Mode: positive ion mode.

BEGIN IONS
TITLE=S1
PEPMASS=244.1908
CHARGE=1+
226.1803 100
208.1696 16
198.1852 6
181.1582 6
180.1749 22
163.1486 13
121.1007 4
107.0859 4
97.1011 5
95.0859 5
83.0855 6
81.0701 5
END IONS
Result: C13H26NO3+; most likely C13H25NO3 as [M+H]+. No structure assigned. Retention 11.7 min. CE 32.
Peak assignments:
  226.1803 = C13H24NO2+ loss of H2O
  208.1696 = C13H22NO+ loss of 2 H2O
  198.1852 = C12H24NO+ loss of CH2O2
  181.1582 = C12H21O+ loss of CH5NO2
  180.1749 = C12H22N+ loss of CH2O2 + H2O
  163.1486 = C12H19+ loss of CH7NO3
  121.1007 = C9H13+ loss of C4H13NO3
  107.0859 = C8H11+ loss of C5H15NO3
  97.1011 = C7H13+ loss of C6H13NO3
  95.0859 = C7H11+ loss of C6H15NO3
  83.0855 = C6H11+ loss of C7H15NO3
  81.0701 = C6H9+ loss of C7H17NO3
Structure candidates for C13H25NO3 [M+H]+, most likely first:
  0.21 13-amino-13-oxotridecanoic acid, NC(=O)CCCCCCCCCCCC(=O)O (in silico)
  0.79 other

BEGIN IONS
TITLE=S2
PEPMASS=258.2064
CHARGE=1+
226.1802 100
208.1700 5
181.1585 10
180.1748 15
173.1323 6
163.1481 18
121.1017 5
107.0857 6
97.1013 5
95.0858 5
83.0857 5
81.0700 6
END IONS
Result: The ion is C14H28NO3+. Class: Fatty Acyls. Retention 11.7 min. CE 32.
Peak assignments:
  226.1802 = C13H24NO2+ loss of CH4O
  208.1700 = C13H22NO+ loss of CH6O2
  181.1585 = C12H21O+ loss of C2H7NO2
  180.1748 = C12H22N+ loss of C2H6O3
  173.1323 = C13H17+ loss of CH11NO3
  163.1481 = C12H19+ loss of C2H9NO3
  121.1017 = C9H13+ loss of C5H15NO3
  107.0857 = C8H11+ loss of C6H17NO3
  97.1013 = C7H13+ loss of C7H15NO3
  95.0858 = C7H11+ loss of C7H17NO3
  83.0857 = C6H11+ loss of C8H17NO3
  81.0700 = C6H9+ loss of C8H19NO3

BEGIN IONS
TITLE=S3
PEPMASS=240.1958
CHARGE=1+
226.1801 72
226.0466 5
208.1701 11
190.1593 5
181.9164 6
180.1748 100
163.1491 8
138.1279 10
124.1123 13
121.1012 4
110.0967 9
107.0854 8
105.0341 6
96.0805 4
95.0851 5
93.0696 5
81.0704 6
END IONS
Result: The ion is C14H26NO2+. Retention 11.7 min. CE 32.
Peak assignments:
  226.1801 = C13H24NO2+ loss of CH2
  208.1701 = C13H22NO+ loss of CH4O
  190.1593 = C13H20N+ loss of CH6O2
  180.1748 = C12H22N+ loss of C2H4O2
  163.1491 = C12H19+ loss of C2H7NO2
  138.1279 = C9H16N+ loss of C5H10O2
  124.1123 = C8H14N+ loss of C6H12O2
  121.1012 = C9H13+ loss of C5H13NO2
  110.0967 = C7H12N+ loss of C7H14O2
  107.0854 = C8H11+ loss of C6H15NO2
  105.0341 = C7H5O+ loss of C7H21NO
  96.0805 = C6H10N+ loss of C8H16O2
  95.0851 = C7H11+ loss of C7H15NO2
  93.0696 = C7H9+ loss of C7H17NO2
  81.0704 = C6H9+ loss of C8H17NO2

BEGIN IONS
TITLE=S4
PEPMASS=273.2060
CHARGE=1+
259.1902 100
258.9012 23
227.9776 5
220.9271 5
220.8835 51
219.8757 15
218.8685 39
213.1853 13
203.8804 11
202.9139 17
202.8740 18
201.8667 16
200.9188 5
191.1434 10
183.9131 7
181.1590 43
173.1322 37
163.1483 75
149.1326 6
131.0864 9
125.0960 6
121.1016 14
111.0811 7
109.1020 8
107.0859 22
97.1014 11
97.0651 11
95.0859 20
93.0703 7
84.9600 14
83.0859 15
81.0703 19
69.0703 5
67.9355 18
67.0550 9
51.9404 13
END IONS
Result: C15H29O4+; most likely C15H28O4 as [M+H]+. No structure assigned. Retention 11.7 min. CE 32.
Peak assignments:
  259.1902 = C14H27O4+ loss of CH2
  213.1853 = C13H25O2+ loss of C2H4O2
  191.1434 = C13H19O+ loss of C2H10O3
  181.1590 = C12H21O+ loss of C3H8O3
  173.1322 = C13H17+ loss of C2H12O4
  163.1483 = C12H19+ loss of C3H10O4
  149.1326 = C11H17+ loss of C4H12O4
  131.0864 = C10H11+ loss of C5H18O4
  125.0960 = C8H13O+ loss of C7H16O3
  121.1016 = C9H13+ loss of C6H16O4
  111.0811 = C7H11O+ loss of C8H18O3
  109.1020 = C8H13+ loss of C7H16O4
  107.0859 = C8H11+ loss of C7H18O4
  97.1014 = C7H13+ loss of C8H16O4
  97.0651 = C6H9O+ loss of C9H20O3
  95.0859 = C7H11+ loss of C8H18O4
  93.0703 = C7H9+ loss of C8H20O4
  83.0859 = C6H11+ loss of C9H18O4
  81.0703 = C6H9+ loss of C9H20O4
  69.0703 = C5H9+
  67.0550 = C5H7+
Structure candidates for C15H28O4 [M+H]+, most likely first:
  0.17 Dimethyl brassylate, COC(=O)CCCCCCCCCCCC(=O)OC
  0.05 13-ethoxy-13-oxotridecanoic acid, CCOC(=O)CCCCCCCCCCCC(=O)O
  0.03 14-methoxy-14-oxotetradecanoic acid, COC(=O)CCCCCCCCCCCCC(=O)O
  0.75 other

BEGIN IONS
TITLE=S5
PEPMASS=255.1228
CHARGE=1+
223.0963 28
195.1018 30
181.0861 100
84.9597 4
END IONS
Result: C13H19O5+; most likely C13H18O5 as [M+H]+. No structure assigned. Retention 11.7 min. CE 32.
Peak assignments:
  223.0963 = C12H15O4+ loss of CH4O
  195.1018 = C11H15O3+ loss of C2H4O2
  181.0861 = C10H13O3+ loss of C3H6O2

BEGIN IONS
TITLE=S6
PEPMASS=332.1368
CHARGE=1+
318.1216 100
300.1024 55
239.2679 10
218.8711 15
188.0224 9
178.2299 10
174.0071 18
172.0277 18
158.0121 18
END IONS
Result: Unassigned. Retention 11.7 min. CE 32.

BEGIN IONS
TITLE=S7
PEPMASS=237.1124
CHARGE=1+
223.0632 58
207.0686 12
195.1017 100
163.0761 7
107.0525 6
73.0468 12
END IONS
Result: The ion is C13H17O4+. Another ion of the same compound would help confirm this. Retention 11.8 min. CE 32.
Peak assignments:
  195.1017 = C11H15O3+ loss of C2H2O
  163.0761 = C10H11O2+ loss of C3H6O2

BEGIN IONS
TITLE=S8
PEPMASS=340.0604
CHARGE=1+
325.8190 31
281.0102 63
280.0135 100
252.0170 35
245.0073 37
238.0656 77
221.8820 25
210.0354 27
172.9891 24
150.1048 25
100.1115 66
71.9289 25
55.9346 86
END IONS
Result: Unassigned. Retention 11.8 min. CE 32.

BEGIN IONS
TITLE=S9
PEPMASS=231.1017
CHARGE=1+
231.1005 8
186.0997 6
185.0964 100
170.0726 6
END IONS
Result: The ion is C14H15O3+. Class: Naphthalenes. Retention 11.8 min. CE 32.
Peak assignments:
  231.1005 = precursor
  185.0964 = C13H13O+ loss of CH2O2

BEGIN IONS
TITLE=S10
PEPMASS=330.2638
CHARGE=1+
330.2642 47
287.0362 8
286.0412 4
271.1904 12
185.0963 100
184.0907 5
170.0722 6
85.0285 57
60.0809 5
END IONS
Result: Lipid: CAR 11:0 (C18H35NO4, [M+H]+). Retention 11.8 min. CE 32.
Peak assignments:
  330.2642 = precursor
  271.1904 = C15H27O4+ loss of C3H9N
  85.0285 = C4H5O2+
  60.0809 = C3H10N+

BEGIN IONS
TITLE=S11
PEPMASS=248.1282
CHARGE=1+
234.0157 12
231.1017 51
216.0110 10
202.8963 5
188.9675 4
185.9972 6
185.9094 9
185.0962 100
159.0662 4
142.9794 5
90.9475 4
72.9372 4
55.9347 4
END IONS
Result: C14H18NO3+; most likely C14H14O3 as [M+NH4]+. No structure assigned. Retention 11.8 min. CE 32.
Peak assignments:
  231.1017 = C14H15O3+ loss of NH3
  185.0962 = C13H13O+ loss of CH5NO2

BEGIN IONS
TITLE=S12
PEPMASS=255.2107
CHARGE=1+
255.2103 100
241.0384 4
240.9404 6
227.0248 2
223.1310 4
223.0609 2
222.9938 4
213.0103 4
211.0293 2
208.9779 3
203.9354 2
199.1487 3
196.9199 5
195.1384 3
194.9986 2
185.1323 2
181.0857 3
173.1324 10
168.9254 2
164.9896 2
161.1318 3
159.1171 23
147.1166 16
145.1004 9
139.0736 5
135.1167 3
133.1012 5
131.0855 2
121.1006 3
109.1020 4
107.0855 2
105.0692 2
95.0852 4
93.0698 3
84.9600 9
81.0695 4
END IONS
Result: The ion is C19H27+. Another ion of the same compound would help confirm this. Retention 11.8 min. CE 32.
Peak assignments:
  255.2103 = precursor
  199.1487 = C15H19+ loss of C4H8
  185.1323 = C14H17+ loss of C5H10
  173.1324 = C13H17+ loss of C6H10
  161.1318 = C12H17+ loss of C7H10
  159.1171 = C12H15+ loss of C7H12
  147.1166 = C11H15+ loss of C8H12
  145.1004 = C11H13+ loss of C8H14
  135.1167 = C10H15+ loss of C9H12
  133.1012 = C10H13+ loss of C9H14
  131.0855 = C10H11+ loss of C9H16
  121.1006 = C9H13+ loss of C10H14
  109.1020 = C8H13+ loss of C11H14
  107.0855 = C8H11+ loss of C11H16
  105.0692 = C8H9+ loss of C11H18
  95.0852 = C7H11+ loss of C12H16
  93.0698 = C7H9+ loss of C12H18
  81.0695 = C6H9+ loss of C13H18

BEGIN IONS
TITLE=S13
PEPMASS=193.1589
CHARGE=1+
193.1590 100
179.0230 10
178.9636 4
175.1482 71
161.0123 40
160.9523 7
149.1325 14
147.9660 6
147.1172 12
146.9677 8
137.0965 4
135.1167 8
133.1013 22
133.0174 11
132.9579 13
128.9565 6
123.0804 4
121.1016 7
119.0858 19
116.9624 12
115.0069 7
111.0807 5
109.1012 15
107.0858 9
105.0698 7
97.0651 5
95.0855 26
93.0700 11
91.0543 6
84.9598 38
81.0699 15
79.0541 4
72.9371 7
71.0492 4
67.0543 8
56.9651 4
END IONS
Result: The ion is C13H21O+. Retention 11.9 min. CE 32.
Peak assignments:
  193.1590 = precursor
  175.1482 = C13H19+ loss of H2O
  149.1325 = C11H17+ loss of C2H4O
  147.1172 = C11H15+ loss of C2H6O
  137.0965 = C9H13O+ loss of C4H8
  135.1167 = C10H15+ loss of C3H6O
  133.1013 = C10H13+ loss of C3H8O
  123.0804 = C8H11O+ loss of C5H10
  121.1016 = C9H13+ loss of C4H8O
  119.0858 = C9H11+ loss of C4H10O
  111.0807 = C7H11O+ loss of C6H10
  109.1012 = C8H13+ loss of C5H8O
  107.0858 = C8H11+ loss of C5H10O
  105.0698 = C8H9+ loss of C5H12O
  97.0651 = C6H9O+ loss of C7H12
  95.0855 = C7H11+ loss of C6H10O
  93.0700 = C7H9+ loss of C6H12O
  91.0543 = C7H7+ loss of C6H14O
  81.0699 = C6H9+ loss of C7H12O
  79.0541 = C6H7+ loss of C7H14O
  71.0492 = C4H7O+ loss of C9H14
  67.0543 = C5H7+ loss of C8H14O

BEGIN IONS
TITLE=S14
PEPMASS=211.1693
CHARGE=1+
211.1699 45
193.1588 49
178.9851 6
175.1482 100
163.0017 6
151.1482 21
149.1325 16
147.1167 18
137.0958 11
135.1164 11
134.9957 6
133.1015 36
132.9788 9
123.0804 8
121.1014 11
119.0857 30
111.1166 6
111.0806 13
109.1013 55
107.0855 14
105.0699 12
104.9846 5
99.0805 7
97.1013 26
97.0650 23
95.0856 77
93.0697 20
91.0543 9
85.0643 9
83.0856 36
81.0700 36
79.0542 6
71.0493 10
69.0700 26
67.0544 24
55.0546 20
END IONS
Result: The ion is C13H23O2+. Retention 11.9 min. CE 32.
Peak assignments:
  211.1699 = precursor
  193.1588 = C13H21O+ loss of H2O
  175.1482 = C13H19+ loss of 2 H2O
  151.1482 = C11H19+ loss of C2H4O2
  149.1325 = C11H17+ loss of C2H6O2
  147.1167 = C11H15+ loss of C2H8O2
  137.0958 = C9H13O+ loss of C4H10O
  135.1164 = C10H15+ loss of C3H8O2
  133.1015 = C10H13+ loss of C3H10O2
  123.0804 = C8H11O+ loss of C5H12O
  121.1014 = C9H13+ loss of C4H10O2
  111.1166 = C8H15+ loss of C5H8O2
  111.0806 = C7H11O+ loss of C6H12O
  109.1013 = C8H13+ loss of C5H10O2
  107.0855 = C8H11+ loss of C5H12O2
  105.0699 = C8H9+ loss of C5H14O2
  99.0805 = C6H11O+ loss of C7H12O
  97.1013 = C7H13+ loss of C6H10O2
  97.0650 = C6H9O+ loss of C7H14O
  95.0856 = C7H11+ loss of C6H12O2
  93.0697 = C7H9+ loss of C6H14O2
  91.0543 = C7H7+ loss of C6H16O2
  85.0643 = C5H9O+ loss of C8H14O
  83.0856 = C6H11+ loss of C7H12O2
  81.0700 = C6H9+ loss of C7H14O2
  79.0542 = C6H7+ loss of C7H16O2
  71.0493 = C4H7O+ loss of C9H16O
  69.0700 = C5H9+ loss of C8H14O2
  67.0544 = C5H7+ loss of C8H16O2
  55.0546 = C4H7+ loss of C9H16O2

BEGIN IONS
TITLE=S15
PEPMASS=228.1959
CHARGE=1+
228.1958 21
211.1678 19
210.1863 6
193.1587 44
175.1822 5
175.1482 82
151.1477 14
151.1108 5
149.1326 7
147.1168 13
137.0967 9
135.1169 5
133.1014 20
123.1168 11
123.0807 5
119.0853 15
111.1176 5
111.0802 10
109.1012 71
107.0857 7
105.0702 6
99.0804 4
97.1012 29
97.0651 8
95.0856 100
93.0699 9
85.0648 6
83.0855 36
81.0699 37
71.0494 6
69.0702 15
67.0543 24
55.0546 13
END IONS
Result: The ion is C13H26NO2+. Retention 11.9 min. CE 32.
Peak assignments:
  228.1958 = precursor
  210.1863 = C13H24NO+ loss of H2O
  193.1587 = C13H21O+ loss of H2O + NH3
  175.1482 = C13H19+ loss of 2 H2O + NH3
  151.1477 = C11H19+ loss of C2H7NO2
  149.1326 = C11H17+ loss of C2H9NO2
  147.1168 = C11H15+ loss of C2H11NO2
  135.1169 = C10H15+ loss of C3H11NO2
  133.1014 = C10H13+ loss of C3H13NO2
  123.1168 = C9H15+ loss of C4H11NO2
  123.0807 = C8H11O+ loss of C5H15NO
  119.0853 = C9H11+ loss of C4H15NO2
  111.1176 = C8H15+ loss of C5H11NO2
  111.0802 = C7H11O+ loss of C6H15NO
  109.1012 = C8H13+ loss of C5H13NO2
  107.0857 = C8H11+ loss of C5H15NO2
  105.0702 = C8H9+ loss of C5H17NO2
  99.0804 = C6H11O+ loss of C7H15NO
  97.1012 = C7H13+ loss of C6H13NO2
  97.0651 = C6H9O+ loss of C7H17NO
  95.0856 = C7H11+ loss of C6H15NO2
  93.0699 = C7H9+ loss of C6H17NO2
  85.0648 = C5H9O+ loss of C8H17NO
  83.0855 = C6H11+ loss of C7H15NO2
  81.0699 = C6H9+ loss of C7H17NO2
  71.0494 = C4H7O+ loss of C9H19NO
  69.0702 = C5H9+ loss of C8H17NO2
  67.0543 = C5H7+ loss of C8H19NO2
  55.0546 = C4H7+ loss of C9H19NO2

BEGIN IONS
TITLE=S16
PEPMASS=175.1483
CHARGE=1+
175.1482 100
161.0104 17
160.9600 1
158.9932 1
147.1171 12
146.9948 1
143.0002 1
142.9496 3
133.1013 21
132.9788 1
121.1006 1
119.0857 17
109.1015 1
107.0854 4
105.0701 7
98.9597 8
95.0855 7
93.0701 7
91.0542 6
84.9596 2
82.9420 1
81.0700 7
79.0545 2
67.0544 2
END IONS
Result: The ion is C13H19+. Retention 11.9 min. CE 32.
Peak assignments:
  175.1482 = precursor
  147.1171 = C11H15+ loss of C2H4
  133.1013 = C10H13+ loss of C3H6
  121.1006 = C9H13+ loss of C4H6
  119.0857 = C9H11+ loss of C4H8
  109.1015 = C8H13+ loss of C5H6
  107.0854 = C8H11+ loss of C5H8
  105.0701 = C8H9+ loss of C5H10
  95.0855 = C7H11+ loss of C6H8
  93.0701 = C7H9+ loss of C6H10
  91.0542 = C7H7+ loss of C6H12
  81.0700 = C6H9+ loss of C7H10
  79.0545 = C6H7+ loss of C7H12
  67.0544 = C5H7+ loss of C8H12
Structure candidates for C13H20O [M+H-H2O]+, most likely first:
  0.12 2,5,5-trimethyl-1,3,6,7-tetrahydronaphthalen-2-ol, CC1(O)CC=C2C(=CCCC2(C)C)C1
  0.03 CC1=CC2=CC(O)CC(C)(C)C2CC1 (in silico)
  0.85 other

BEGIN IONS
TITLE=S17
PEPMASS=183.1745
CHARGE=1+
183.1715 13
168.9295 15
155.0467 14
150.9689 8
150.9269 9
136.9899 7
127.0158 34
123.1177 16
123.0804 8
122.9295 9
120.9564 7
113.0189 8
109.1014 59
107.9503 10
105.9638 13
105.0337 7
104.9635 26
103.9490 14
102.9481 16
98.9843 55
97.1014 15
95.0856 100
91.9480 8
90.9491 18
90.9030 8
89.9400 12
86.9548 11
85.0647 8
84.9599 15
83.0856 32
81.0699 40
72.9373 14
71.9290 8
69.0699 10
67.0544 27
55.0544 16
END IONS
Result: The ion is C12H23O+. Retention 11.9 min. CE 32.
Peak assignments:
  123.1177 = C9H15+ loss of C3H8O
  109.1014 = C8H13+ loss of C4H10O
  97.1014 = C7H13+ loss of C5H10O
  95.0856 = C7H11+ loss of C5H12O
  85.0647 = C5H9O+ loss of C7H14
  83.0856 = C6H11+ loss of C6H12O
  81.0699 = C6H9+ loss of C6H14O
  69.0699 = C5H9+ loss of C7H14O
  67.0544 = C5H7+ loss of C7H16O
  55.0544 = C4H7+ loss of C8H16O
Structure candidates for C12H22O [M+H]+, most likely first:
  0.30 Cyclododecanone, O=C1CCCCCCCCCCC1
  0.17 Geosmin, CC1CCCC2(C)CCCCC12O
  0.05 6,10-dimethylbicyclo[4.4.0]decan-3-ol, CC1CCCC2(C)CCC(O)CC12
  0.48 other

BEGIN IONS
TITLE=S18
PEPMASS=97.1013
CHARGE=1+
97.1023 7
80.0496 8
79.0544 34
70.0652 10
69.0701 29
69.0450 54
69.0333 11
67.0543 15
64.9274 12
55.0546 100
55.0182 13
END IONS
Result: The ion is C7H13+. Possibly formed in the source. Retention 11.9 min. CE 32.
Peak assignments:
  97.1023 = precursor
  69.0701 = C5H9+ loss of C2H4
  67.0543 = C5H7+ loss of C2H6
  55.0546 = C4H7+ loss of C3H6

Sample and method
Organism or sample type: Homo sapiens
Instrument: Thermo Q Exactive HF-X Orbitrap
Run details: run type: standard; material: NIST SRM 1950 blood plasma; chromatography: Reversed phase; Acquity UPLC HSS T3 C18 (100 x 2.1mm, 1.8um)
Project: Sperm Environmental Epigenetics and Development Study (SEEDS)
